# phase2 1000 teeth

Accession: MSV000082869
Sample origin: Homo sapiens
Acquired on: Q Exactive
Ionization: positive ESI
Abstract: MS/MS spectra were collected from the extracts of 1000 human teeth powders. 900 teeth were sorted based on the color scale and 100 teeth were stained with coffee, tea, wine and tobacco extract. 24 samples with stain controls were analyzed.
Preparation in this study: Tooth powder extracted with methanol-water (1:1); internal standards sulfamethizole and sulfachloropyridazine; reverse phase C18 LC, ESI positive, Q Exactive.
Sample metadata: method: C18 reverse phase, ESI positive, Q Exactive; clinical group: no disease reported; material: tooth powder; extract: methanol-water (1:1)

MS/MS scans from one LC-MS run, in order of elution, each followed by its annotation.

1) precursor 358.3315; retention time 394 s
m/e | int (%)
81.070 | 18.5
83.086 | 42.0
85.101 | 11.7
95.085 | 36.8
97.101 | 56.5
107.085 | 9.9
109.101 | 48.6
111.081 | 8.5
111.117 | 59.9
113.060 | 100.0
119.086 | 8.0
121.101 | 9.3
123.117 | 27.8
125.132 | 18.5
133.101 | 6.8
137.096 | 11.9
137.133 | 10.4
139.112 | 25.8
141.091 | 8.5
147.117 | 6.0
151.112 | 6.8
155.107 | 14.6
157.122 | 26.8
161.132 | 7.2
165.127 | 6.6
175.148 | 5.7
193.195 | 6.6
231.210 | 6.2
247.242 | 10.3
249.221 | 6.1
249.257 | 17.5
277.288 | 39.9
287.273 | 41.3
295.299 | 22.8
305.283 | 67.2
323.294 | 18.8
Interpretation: Ion C21H44NO3+, likely [M+NH4]+ of C21H40O3; structure open.
Fragment ions: 323.294 C21H39O2+ (loss of H2O + NH3); 305.283 C21H37O+ (loss of 2 H2O + NH3); 295.299 C20H39O+ (loss of CH5NO2); 287.273 C21H35+ (loss of H9NO3); 277.288 C20H37+ (loss of CH7NO3); 249.257 C18H33+ (loss of C3H11NO3); 247.242 C18H31+ (loss of C3H13NO3); 193.195 C14H25+ (loss of C7H19NO3); 175.148 C13H19+ (loss of C8H25NO3); 165.127 C11H17O+ (loss of C10H27NO2); 161.132 C12H17+ (loss of C9H27NO3); 157.122 C9H17O2+; 155.107 C9H15O2+; 151.112 C10H15O+; 147.117 C11H15+; 141.091 C8H13O2+; 139.112 C9H15O+; 137.133 C10H17+; 137.096 C9H13O+; 133.101 C10H13+; 125.132 C9H17+; 123.117 C9H15+; 121.101 C9H13+; 119.086 C9H11+; 113.060 C6H9O2+; 111.117 C8H15+; 111.081 C7H11O+; 109.101 C8H13+; 107.085 C8H11+; 97.101 C7H13+; 95.085 C7H11+; 85.101 C6H13+; 83.086 C6H11+; 81.070 C6H9+

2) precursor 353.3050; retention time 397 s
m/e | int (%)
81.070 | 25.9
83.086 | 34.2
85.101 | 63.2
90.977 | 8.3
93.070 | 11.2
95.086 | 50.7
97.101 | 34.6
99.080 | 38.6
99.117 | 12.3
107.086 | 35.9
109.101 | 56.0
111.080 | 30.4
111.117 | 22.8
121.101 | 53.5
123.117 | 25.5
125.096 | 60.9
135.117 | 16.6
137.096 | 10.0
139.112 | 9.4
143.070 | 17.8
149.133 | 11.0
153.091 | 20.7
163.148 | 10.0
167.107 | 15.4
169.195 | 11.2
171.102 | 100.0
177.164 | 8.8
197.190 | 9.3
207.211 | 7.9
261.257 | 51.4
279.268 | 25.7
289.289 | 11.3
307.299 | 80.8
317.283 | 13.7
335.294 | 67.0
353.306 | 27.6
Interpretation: Ion formula C22H41O3+; adduct and structure open.
Fragment ions: 353.306 C22H41O3+ precursor; 335.294 C22H39O2+ (loss of H2O); 317.283 C22H37O+ (loss of 2 H2O); 307.299 C21H39O+ (loss of CH2O2); 289.289 C21H37+ (loss of CH2O2 + H2O); 279.268 C19H35O+ (loss of C3H6O2); 261.257 C19H33+ (loss of C3H8O3); 207.211 C15H27+ (loss of C7H14O3); 197.190 C13H25O+ (loss of C9H16O2); 177.164 C13H21+ (loss of C9H20O3); 171.102 C9H15O3+ (loss of C13H26); 169.195 C12H25+ (loss of C10H16O3); 167.107 C10H15O2+ (loss of C12H26O); 163.148 C12H19+ (loss of C10H22O3); 153.091 C9H13O2+; 149.133 C11H17+; 143.070 C7H11O3+; 139.112 C9H15O+; 137.096 C9H13O+; 135.117 C10H15+; 125.096 C8H13O+; 123.117 C9H15+; 121.101 C9H13+; 111.117 C8H15+; 111.080 C7H11O+; 109.101 C8H13+; 107.086 C8H11+; 99.117 C7H15+; 99.080 C6H11O+; 97.101 C7H13+; 95.086 C7H11+; 93.070 C7H9+; 85.101 C6H13+; 83.086 C6H11+; 81.070 C6H9+

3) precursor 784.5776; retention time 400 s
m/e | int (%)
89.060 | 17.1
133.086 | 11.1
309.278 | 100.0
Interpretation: Ion C40H82NO13+, likely [M+NH4]+ of C40H78O13; structure open.
Fragment ions: 309.278 C20H37O2+; 133.086 C6H13O3+; 89.060 C4H9O2+
Structure candidates for C40H78O13 [M+NH4]+, most likely first: CCCCCCCCC=CCCCCCCCC(=O)OCCOCCOCCOCCOCCOCCOCCOCCOCCOCCOCCO (in silico): 0.20; none of these: 0.80

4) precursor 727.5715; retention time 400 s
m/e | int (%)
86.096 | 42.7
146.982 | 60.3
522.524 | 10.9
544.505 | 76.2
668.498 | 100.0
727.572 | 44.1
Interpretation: Ion C39H81N2NaO6P+, likely [M+Na]+ of C39H81N2O6P; structure open.
Fragment ions: 727.572 C39H81N2NaO6P+ precursor; 668.498 C36H72NNaO6P+ (loss of C3H9N); 544.505 C34H67NNaO2+ (loss of C5H14NO4P); 522.524 C34H68NO2+; 146.982 C2H5NaO4P+; 86.096 C5H12N+

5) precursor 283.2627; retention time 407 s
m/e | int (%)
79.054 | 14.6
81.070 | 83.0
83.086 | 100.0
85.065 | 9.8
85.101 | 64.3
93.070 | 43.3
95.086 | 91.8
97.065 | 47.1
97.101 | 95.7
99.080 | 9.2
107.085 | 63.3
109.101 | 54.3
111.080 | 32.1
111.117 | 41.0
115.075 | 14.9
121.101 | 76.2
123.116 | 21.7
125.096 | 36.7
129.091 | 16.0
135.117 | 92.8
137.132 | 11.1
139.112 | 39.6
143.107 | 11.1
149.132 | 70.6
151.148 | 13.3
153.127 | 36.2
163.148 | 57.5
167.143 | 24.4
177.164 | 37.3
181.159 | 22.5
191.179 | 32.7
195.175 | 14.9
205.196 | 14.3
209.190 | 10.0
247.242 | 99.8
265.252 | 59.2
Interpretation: Ion formula C18H35O2+; adduct and structure open.
Fragment ions: 265.252 C18H33O+ (loss of H2O); 247.242 C18H31+ (loss of 2 H2O); 209.190 C14H25O+ (loss of C4H10O); 205.196 C15H25+ (loss of C3H10O2); 195.175 C13H23O+ (loss of C5H12O); 181.159 C12H21O+ (loss of C6H14O); 167.143 C11H19O+ (loss of C7H16O); 153.127 C10H17O+ (loss of C8H18O); 151.148 C11H19+ (loss of C7H16O2); 149.132 C11H17+ (loss of C7H18O2); 143.107 C8H15O2+ (loss of C10H20); 139.112 C9H15O+ (loss of C9H20O); 137.132 C10H17+ (loss of C8H18O2); 135.117 C10H15+ (loss of C8H20O2); 129.091 C7H13O2+ (loss of C11H22); 125.096 C8H13O+ (loss of C10H22O); 123.116 C9H15+ (loss of C9H20O2); 121.101 C9H13+ (loss of C9H22O2); 115.075 C6H11O2+ (loss of C12H24); 111.117 C8H15+ (loss of C10H20O2); 111.080 C7H11O+ (loss of C11H24O); 109.101 C8H13+ (loss of C10H22O2); 107.085 C8H11+ (loss of C10H24O2); 99.080 C6H11O+ (loss of C12H24O); 97.101 C7H13+ (loss of C11H22O2); 97.065 C6H9O+ (loss of C12H26O); 95.086 C7H11+ (loss of C11H24O2); 93.070 C7H9+ (loss of C11H26O2); 85.101 C6H13+ (loss of C12H22O2); 85.065 C5H9O+ (loss of C13H26O); 83.086 C6H11+; 81.070 C6H9+; 79.054 C6H7+

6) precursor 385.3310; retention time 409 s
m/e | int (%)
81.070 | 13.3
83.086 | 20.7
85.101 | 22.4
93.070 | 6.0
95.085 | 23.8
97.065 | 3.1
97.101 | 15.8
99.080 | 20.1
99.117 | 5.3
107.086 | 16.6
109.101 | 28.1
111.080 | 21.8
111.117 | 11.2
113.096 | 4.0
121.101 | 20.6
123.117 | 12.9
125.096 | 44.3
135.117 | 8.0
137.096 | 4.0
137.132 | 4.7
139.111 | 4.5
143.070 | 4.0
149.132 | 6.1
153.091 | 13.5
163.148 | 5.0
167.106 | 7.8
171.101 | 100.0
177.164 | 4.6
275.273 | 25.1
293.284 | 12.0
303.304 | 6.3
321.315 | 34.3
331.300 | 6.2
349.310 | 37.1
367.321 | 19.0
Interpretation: Ion C23H45O4+, likely [M+H]+ of C23H44O4; structure open.
Fragment ions: 367.321 C23H43O3+ (loss of H2O); 349.310 C23H41O2+ (loss of 2 H2O); 331.300 C23H39O+ (loss of 3 H2O); 321.315 C22H41O+ (loss of CH2O2 + H2O); 303.304 C22H39+ (loss of CH6O4); 293.284 C20H37O+ (loss of C3H8O3); 275.273 C20H35+ (loss of C3H10O4); 177.164 C13H21+; 171.101 C9H15O3+; 167.106 C10H15O2+; 163.148 C12H19+; 153.091 C9H13O2+; 149.132 C11H17+; 143.070 C7H11O3+; 139.111 C9H15O+; 137.132 C10H17+; 135.117 C10H15+; 125.096 C8H13O+; 123.117 C9H15+; 121.101 C9H13+; 111.117 C8H15+; 111.080 C7H11O+; 109.101 C8H13+; 107.086 C8H11+; 99.117 C7H15+; 99.080 C6H11O+; 97.101 C7H13+; 95.085 C7H11+; 93.070 C7H9+; 85.101 C6H13+; 83.086 C6H11+; 81.070 C6H9+

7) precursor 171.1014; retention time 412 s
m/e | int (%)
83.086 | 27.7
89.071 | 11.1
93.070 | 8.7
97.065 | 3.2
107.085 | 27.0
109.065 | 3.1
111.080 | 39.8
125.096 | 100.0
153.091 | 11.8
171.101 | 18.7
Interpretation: Ion formula C9H15O3+; adduct and structure open. Class: Lactones.
Fragment ions: 171.101 C9H15O3+ precursor; 153.091 C9H13O2+ (loss of H2O); 125.096 C8H13O+ (loss of CH2O2); 111.080 C7H11O+ (loss of C2H4O2); 107.085 C8H11+ (loss of CH2O2 + H2O); 93.070 C7H9+ (loss of C2H6O3); 83.086 C6H11+ (loss of C3H4O3)

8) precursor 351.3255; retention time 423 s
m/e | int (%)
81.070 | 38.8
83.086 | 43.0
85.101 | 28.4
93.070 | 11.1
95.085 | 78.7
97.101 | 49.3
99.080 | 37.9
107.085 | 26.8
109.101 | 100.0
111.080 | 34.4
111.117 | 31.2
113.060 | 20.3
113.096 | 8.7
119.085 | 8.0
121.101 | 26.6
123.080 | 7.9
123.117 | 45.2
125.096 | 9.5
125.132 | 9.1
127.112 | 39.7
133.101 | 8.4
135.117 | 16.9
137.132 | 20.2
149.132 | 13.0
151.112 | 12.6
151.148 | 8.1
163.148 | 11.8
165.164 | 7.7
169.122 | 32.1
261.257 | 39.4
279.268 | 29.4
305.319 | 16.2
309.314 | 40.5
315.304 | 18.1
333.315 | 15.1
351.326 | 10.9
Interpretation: Ion formula C23H43O2+; adduct and structure open.
Fragment ions: 351.326 C23H43O2+ precursor; 333.315 C23H41O+ (loss of H2O); 315.304 C23H39+ (loss of 2 H2O); 309.314 C21H41O+ (loss of C2H2O); 305.319 C22H41+ (loss of CH2O2); 279.268 C19H35O+ (loss of C4H8O); 261.257 C19H33+ (loss of C4H10O2); 169.122 C10H17O2+ (loss of C13H26); 165.164 C12H21+ (loss of C11H22O2); 163.148 C12H19+ (loss of C11H24O2); 151.148 C11H19+; 151.112 C10H15O+; 149.132 C11H17+; 137.132 C10H17+; 135.117 C10H15+; 133.101 C10H13+; 127.112 C8H15O+; 125.132 C9H17+; 125.096 C8H13O+; 123.117 C9H15+; 123.080 C8H11O+; 121.101 C9H13+; 119.085 C9H11+; 113.096 C7H13O+; 113.060 C6H9O2+; 111.117 C8H15+; 111.080 C7H11O+; 109.101 C8H13+; 107.085 C8H11+; 99.080 C6H11O+; 97.101 C7H13+; 95.085 C7H11+; 93.070 C7H9+; 85.101 C6H13+; 83.086 C6H11+; 81.070 C6H9+

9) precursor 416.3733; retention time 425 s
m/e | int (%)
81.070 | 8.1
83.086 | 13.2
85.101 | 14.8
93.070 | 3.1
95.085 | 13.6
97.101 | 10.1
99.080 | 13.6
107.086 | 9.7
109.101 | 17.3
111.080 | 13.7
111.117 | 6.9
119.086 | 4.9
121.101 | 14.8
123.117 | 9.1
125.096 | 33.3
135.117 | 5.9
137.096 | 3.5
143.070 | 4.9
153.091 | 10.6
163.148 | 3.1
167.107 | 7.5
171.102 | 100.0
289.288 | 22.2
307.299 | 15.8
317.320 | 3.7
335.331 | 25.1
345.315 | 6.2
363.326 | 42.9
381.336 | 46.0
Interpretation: Ion C24H50NO4+, likely [M+NH4]+ of C24H46O4; structure open.
Fragment ions: 381.336 C24H45O3+ (loss of H2O + NH3); 363.326 C24H43O2+ (loss of 2 H2O + NH3); 345.315 C24H41O+ (loss of H9NO3); 335.331 C23H43O+ (loss of CH7NO3); 307.299 C21H39O+ (loss of C3H11NO3); 289.288 C21H37+ (loss of C3H13NO4); 171.102 C9H15O3+; 167.107 C10H15O2+; 153.091 C9H13O2+; 143.070 C7H11O3+; 135.117 C10H15+; 125.096 C8H13O+; 123.117 C9H15+; 121.101 C9H13+; 119.086 C9H11+; 111.117 C8H15+; 111.080 C7H11O+; 109.101 C8H13+; 107.086 C8H11+; 99.080 C6H11O+; 97.101 C7H13+; 95.085 C7H11+; 85.101 C6H13+; 83.086 C6H11+; 81.070 C6H9+

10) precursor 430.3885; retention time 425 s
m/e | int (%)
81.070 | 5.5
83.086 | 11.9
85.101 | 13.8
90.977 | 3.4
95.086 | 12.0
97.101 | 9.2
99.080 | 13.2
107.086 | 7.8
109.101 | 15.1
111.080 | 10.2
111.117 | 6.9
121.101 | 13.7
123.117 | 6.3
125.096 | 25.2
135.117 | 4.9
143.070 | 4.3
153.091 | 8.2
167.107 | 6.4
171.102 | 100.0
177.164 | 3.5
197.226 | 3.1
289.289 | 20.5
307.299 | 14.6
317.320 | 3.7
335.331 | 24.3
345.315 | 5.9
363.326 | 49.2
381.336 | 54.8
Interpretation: Ion C25H52NO4+, likely [M+NH4]+ of C25H48O4; structure open.
Fragment ions: 381.336 C24H45O3+ (loss of CH7NO); 363.326 C24H43O2+ (loss of CH9NO2); 345.315 C24H41O+ (loss of CH11NO3); 335.331 C23H43O+ (loss of C2H9NO3); 171.102 C9H15O3+; 167.107 C10H15O2+; 153.091 C9H13O2+; 143.070 C7H11O3+; 135.117 C10H15+; 125.096 C8H13O+; 123.117 C9H15+; 121.101 C9H13+; 111.117 C8H15+; 111.080 C7H11O+; 109.101 C8H13+; 107.086 C8H11+; 99.080 C6H11O+; 97.101 C7H13+; 95.086 C7H11+; 85.101 C6H13+; 83.086 C6H11+; 81.070 C6H9+

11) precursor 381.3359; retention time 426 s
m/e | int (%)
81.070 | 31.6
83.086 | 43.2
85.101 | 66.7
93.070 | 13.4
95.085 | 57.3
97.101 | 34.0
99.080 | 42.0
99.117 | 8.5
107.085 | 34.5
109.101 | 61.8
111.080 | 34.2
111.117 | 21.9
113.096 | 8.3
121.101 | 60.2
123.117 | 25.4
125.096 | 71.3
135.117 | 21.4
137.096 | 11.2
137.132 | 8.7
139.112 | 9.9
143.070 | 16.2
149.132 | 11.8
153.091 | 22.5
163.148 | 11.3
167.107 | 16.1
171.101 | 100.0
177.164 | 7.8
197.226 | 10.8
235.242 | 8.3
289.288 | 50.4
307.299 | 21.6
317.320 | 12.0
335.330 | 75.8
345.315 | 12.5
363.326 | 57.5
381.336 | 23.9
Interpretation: Ion formula C24H45O3+; adduct and structure open.
Fragment ions: 381.336 C24H45O3+ precursor; 363.326 C24H43O2+ (loss of H2O); 345.315 C24H41O+ (loss of 2 H2O); 335.330 C23H43O+ (loss of CH2O2); 317.320 C23H41+ (loss of CH2O2 + H2O); 307.299 C21H39O+ (loss of C3H6O2); 289.288 C21H37+ (loss of C3H8O3); 235.242 C17H31+ (loss of C7H14O3); 197.226 C14H29+ (loss of C10H16O3); 177.164 C13H21+; 171.101 C9H15O3+; 167.107 C10H15O2+; 163.148 C12H19+; 153.091 C9H13O2+; 149.132 C11H17+; 143.070 C7H11O3+; 139.112 C9H15O+; 137.132 C10H17+; 137.096 C9H13O+; 135.117 C10H15+; 125.096 C8H13O+; 123.117 C9H15+; 121.101 C9H13+; 113.096 C7H13O+; 111.117 C8H15+; 111.080 C7H11O+; 109.101 C8H13+; 107.085 C8H11+; 99.117 C7H15+; 99.080 C6H11O+; 97.101 C7H13+; 95.085 C7H11+; 93.070 C7H9+; 85.101 C6H13+; 83.086 C6H11+; 81.070 C6H9+

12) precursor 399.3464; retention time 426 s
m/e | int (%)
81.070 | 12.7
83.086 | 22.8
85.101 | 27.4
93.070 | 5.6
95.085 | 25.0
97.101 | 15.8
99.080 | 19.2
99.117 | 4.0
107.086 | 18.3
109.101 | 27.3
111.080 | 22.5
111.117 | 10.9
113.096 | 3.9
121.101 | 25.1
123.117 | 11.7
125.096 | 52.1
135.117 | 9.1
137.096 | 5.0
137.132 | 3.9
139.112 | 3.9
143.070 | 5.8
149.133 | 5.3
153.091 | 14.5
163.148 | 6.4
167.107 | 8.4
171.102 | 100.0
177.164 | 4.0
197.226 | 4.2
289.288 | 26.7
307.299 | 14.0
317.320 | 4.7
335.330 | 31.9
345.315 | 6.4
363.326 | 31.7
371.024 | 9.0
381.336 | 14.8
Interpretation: Ion formula C24H47O4+; adduct and structure open.
Fragment ions: 381.336 C24H45O3+ (loss of H2O); 363.326 C24H43O2+ (loss of 2 H2O); 345.315 C24H41O+ (loss of 3 H2O); 335.330 C23H43O+ (loss of CH2O2 + H2O); 317.320 C23H41+ (loss of CH6O4); 307.299 C21H39O+ (loss of C3H8O3); 289.288 C21H37+ (loss of C3H10O4); 197.226 C14H29+; 177.164 C13H21+; 171.102 C9H15O3+; 167.107 C10H15O2+; 163.148 C12H19+; 153.091 C9H13O2+; 149.133 C11H17+; 143.070 C7H11O3+; 137.096 C9H13O+; 135.117 C10H15+; 125.096 C8H13O+; 123.117 C9H15+; 121.101 C9H13+; 111.117 C8H15+; 111.080 C7H11O+; 109.101 C8H13+; 107.086 C8H11+; 99.080 C6H11O+; 97.101 C7H13+; 95.085 C7H11+; 93.070 C7H9+; 85.101 C6H13+; 83.086 C6H11+; 81.070 C6H9+

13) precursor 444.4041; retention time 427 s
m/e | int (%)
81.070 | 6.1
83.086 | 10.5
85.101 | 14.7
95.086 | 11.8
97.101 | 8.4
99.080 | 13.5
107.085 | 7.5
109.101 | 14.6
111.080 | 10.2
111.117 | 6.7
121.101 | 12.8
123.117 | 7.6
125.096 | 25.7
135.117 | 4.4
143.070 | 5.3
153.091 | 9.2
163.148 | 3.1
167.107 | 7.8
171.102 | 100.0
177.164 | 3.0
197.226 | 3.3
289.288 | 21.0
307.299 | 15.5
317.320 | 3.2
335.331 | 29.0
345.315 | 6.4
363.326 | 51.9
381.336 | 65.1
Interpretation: Ion C26H54NO4+, likely [M+NH4]+ of C26H50O4; structure open.
Fragment ions: 381.336 C24H45O3+ (loss of C2H9NO); 363.326 C24H43O2+ (loss of C2H11NO2); 345.315 C24H41O+ (loss of C2H13NO3); 335.331 C23H43O+ (loss of C3H11NO3); 171.102 C9H15O3+; 167.107 C10H15O2+; 153.091 C9H13O2+; 143.070 C7H11O3+; 135.117 C10H15+; 125.096 C8H13O+; 123.117 C9H15+; 121.101 C9H13+; 111.117 C8H15+; 111.080 C7H11O+; 109.101 C8H13+; 107.085 C8H11+; 99.080 C6H11O+; 97.101 C7H13+; 95.086 C7H11+; 85.101 C6H13+; 83.086 C6H11+; 81.070 C6H9+

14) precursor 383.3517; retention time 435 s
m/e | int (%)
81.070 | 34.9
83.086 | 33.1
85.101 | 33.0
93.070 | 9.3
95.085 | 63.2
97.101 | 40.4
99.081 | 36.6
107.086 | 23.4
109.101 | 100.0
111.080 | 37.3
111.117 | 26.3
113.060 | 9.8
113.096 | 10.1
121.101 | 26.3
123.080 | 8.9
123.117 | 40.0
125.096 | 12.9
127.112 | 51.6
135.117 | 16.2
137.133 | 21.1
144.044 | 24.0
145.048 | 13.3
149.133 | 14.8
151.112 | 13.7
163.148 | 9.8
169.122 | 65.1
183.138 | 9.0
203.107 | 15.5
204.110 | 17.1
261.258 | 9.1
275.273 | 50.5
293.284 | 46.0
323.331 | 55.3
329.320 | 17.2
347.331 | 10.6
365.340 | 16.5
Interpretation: Ion C24H47O3+, likely [M+H]+ of C24H46O3; structure open.
Fragment ions: 365.340 C24H45O2+ (loss of H2O); 347.331 C24H43O+ (loss of 2 H2O); 329.320 C24H41+ (loss of 3 H2O); 323.331 C22H43O+ (loss of C2H4O2); 293.284 C20H37O+ (loss of C4H10O2); 183.138 C11H19O2+; 169.122 C10H17O2+; 163.148 C12H19+; 151.112 C10H15O+; 149.133 C11H17+; 137.133 C10H17+; 135.117 C10H15+; 127.112 C8H15O+; 125.096 C8H13O+; 123.117 C9H15+; 123.080 C8H11O+; 121.101 C9H13+; 113.096 C7H13O+; 113.060 C6H9O2+; 111.117 C8H15+; 111.080 C7H11O+; 109.101 C8H13+; 107.086 C8H11+; 99.081 C6H11O+; 97.101 C7H13+; 95.085 C7H11+; 93.070 C7H9+; 85.101 C6H13+; 83.086 C6H11+; 81.070 C6H9+

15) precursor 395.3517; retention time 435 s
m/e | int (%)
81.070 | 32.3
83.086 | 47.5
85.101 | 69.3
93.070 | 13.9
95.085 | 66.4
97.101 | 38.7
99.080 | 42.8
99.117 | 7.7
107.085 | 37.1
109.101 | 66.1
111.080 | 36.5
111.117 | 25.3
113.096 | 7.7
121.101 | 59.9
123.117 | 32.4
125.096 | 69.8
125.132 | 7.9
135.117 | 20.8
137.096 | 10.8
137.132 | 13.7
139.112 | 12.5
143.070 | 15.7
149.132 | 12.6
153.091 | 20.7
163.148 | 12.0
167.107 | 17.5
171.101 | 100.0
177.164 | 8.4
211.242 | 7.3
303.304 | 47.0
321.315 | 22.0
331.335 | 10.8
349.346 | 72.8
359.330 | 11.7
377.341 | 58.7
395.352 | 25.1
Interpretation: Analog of FA 22:1; mass difference +56.0262, +C3H4O. Likely C25H46O3, observed as [M+H]+. The scaffold is a hypothesis.
Fragment ions: 395.352 C25H47O3+ precursor; 377.341 C25H45O2+ (loss of H2O); 359.330 C25H43O+ (loss of 2 H2O); 321.315 C22H41O+ (loss of C3H6O2); 303.304 C22H39+ (loss of C3H8O3); 177.164 C13H21+; 167.107 C10H15O2+; 163.148 C12H19+; 153.091 C9H13O2+; 149.132 C11H17+; 139.112 C9H15O+; 137.132 C10H17+; 137.096 C9H13O+; 135.117 C10H15+; 125.132 C9H17+; 125.096 C8H13O+; 123.117 C9H15+; 121.101 C9H13+; 113.096 C7H13O+; 111.117 C8H15+; 111.080 C7H11O+; 109.101 C8H13+; 107.085 C8H11+; 99.080 C6H11O+; 97.101 C7H13+; 95.085 C7H11+; 93.070 C7H9+; 85.101 C6H13+; 83.086 C6H11+; 81.070 C6H9+

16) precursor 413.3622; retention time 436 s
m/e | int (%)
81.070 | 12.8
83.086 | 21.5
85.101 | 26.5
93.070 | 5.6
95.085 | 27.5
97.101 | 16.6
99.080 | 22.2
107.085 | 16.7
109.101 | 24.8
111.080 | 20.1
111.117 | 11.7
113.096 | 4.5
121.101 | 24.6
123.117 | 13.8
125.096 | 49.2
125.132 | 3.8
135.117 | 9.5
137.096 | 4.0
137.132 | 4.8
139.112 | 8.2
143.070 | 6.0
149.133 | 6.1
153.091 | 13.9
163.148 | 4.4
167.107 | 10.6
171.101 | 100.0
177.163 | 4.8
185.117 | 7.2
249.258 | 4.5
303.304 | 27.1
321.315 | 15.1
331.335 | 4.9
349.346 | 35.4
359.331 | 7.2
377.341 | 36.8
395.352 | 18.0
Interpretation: Ion C25H49O4+, likely [M+H]+ of C25H48O4; structure open.
Fragment ions: 395.352 C25H47O3+ (loss of H2O); 377.341 C25H45O2+ (loss of 2 H2O); 359.331 C25H43O+ (loss of 3 H2O); 349.346 C24H45O+ (loss of CH2O2 + H2O); 331.335 C24H43+ (loss of CH6O4); 321.315 C22H41O+ (loss of C3H8O3); 303.304 C22H39+ (loss of C3H10O4); 249.258 C18H33+ (loss of C7H16O4); 185.117 C10H17O3+; 177.163 C13H21+; 171.101 C9H15O3+; 167.107 C10H15O2+; 163.148 C12H19+; 153.091 C9H13O2+; 149.133 C11H17+; 143.070 C7H11O3+; 139.112 C9H15O+; 137.132 C10H17+; 135.117 C10H15+; 125.096 C8H13O+; 123.117 C9H15+; 121.101 C9H13+; 113.096 C7H13O+; 111.117 C8H15+; 111.080 C7H11O+; 109.101 C8H13+; 107.085 C8H11+; 99.080 C6H11O+; 97.101 C7H13+; 95.085 C7H11+; 93.070 C7H9+; 85.101 C6H13+; 83.086 C6H11+; 81.070 C6H9+

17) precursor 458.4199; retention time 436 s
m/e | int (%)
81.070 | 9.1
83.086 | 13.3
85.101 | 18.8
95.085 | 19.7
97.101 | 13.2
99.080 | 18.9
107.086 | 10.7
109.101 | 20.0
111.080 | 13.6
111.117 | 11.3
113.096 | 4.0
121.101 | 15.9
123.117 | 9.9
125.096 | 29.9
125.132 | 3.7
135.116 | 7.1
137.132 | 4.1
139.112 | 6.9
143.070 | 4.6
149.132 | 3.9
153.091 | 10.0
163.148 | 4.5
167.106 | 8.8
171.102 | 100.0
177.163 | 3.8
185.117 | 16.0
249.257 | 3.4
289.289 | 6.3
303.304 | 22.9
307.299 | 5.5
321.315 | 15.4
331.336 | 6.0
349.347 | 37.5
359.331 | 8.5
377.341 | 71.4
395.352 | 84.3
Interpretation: Ion C27H56NO4+, likely [M+NH4]+ of C27H52O4; structure open.
Fragment ions: 395.352 C25H47O3+ (loss of C2H9NO); 377.341 C25H45O2+ (loss of C2H11NO2); 359.331 C25H43O+ (loss of C2H13NO3); 349.347 C24H45O+ (loss of C3H11NO3); 331.336 C24H43+ (loss of C3H13NO4); 185.117 C10H17O3+; 171.102 C9H15O3+; 167.106 C10H15O2+; 163.148 C12H19+; 153.091 C9H13O2+; 143.070 C7H11O3+; 139.112 C9H15O+; 137.132 C10H17+; 135.116 C10H15+; 125.096 C8H13O+; 123.117 C9H15+; 121.101 C9H13+; 111.117 C8H15+; 111.080 C7H11O+; 109.101 C8H13+; 107.086 C8H11+; 99.080 C6H11O+; 97.101 C7H13+; 95.085 C7H11+; 85.101 C6H13+; 83.086 C6H11+; 81.070 C6H9+

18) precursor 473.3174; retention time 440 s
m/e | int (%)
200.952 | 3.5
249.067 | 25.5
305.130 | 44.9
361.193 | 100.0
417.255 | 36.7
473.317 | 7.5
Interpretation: Ion C29H46O3P+, likely [M+H]+ of C29H45O3P; structure open. Class: Benzene and substituted derivatives.
Fragment ions: 473.317 C29H46O3P+ precursor; 417.255 C25H38O3P+ (loss of C4H8); 361.193 C21H30O3P+ (loss of C8H16); 305.130 C17H22O3P+ (loss of C12H24); 249.067 C13H14O3P+
Structure candidates for C29H45O3P [M+H]+, most likely first: CC(C)(C)c1ccc(OP(C)(=O)Oc2ccc(C(C)(C)C)cc2C(C)(C)C)c(C(C)(C)C)c1: 0.25; bis(2,4-ditert-butylphenyl) methyl phosphite, COP(Oc1ccc(C(C)(C)C)cc1C(C)(C)C)Oc1ccc(C(C)(C)C)cc1C(C)(C)C: 0.14; Cc1cc(C(C)(C)C)c(OP(O)Oc2ccc(C(C)(C)C)cc2C(C)(C)C)c(C(C)(C)C)c1: 0.11; none of these: 0.50
